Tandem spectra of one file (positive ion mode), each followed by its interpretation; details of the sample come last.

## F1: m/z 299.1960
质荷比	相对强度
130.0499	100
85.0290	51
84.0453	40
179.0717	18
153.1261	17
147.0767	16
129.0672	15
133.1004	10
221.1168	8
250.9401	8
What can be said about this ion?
Likely formula C15H26N2O4 ([M+H]+, ion C15H27N2O4+). Class: Carboxylic acids and derivatives. Observed at 4.4 min.

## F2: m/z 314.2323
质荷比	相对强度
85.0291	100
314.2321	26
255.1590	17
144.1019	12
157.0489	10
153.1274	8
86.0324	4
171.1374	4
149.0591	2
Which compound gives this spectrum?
Lipid: CAR 10:1 (C17H31NO4, [M+H]+). The chain is known only by its carbons and double bonds. Observed at 4.5 min.

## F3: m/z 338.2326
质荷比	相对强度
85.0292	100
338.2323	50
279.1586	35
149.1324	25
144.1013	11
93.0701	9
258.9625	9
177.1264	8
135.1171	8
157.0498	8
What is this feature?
acylcarnitine; CAR 12:3; C19H31NO4; [M+H]+. Double-bond position and branching are not determined. Observed at 4.5 min.

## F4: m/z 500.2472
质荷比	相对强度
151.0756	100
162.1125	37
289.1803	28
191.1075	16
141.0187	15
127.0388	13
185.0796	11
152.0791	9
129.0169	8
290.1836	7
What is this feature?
The ion is C24H38NO10+. Observed at 4.5 min.

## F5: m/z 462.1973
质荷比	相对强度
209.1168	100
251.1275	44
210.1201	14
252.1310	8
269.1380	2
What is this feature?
Likely formula C20H28O11 ([M+NH4]+, ion C20H32NO11+). Observed at 4.7 min.

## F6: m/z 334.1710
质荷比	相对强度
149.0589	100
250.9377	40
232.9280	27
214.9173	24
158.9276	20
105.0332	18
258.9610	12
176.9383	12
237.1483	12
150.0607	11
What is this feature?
No annotation. Observed at 4.9 min.

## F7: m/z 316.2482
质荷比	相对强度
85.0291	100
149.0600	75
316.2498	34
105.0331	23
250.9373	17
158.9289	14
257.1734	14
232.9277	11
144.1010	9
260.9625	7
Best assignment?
Lipid: CAR 10:0 (C17H33NO4, [M+H]+). Observed at 4.9 min.

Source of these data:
Organism or sample type: Homo sapiens
Mass spectrometer: impact
Method: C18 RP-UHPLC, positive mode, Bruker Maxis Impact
Material: Urine
Clinical group: type 1 diabetes
Project: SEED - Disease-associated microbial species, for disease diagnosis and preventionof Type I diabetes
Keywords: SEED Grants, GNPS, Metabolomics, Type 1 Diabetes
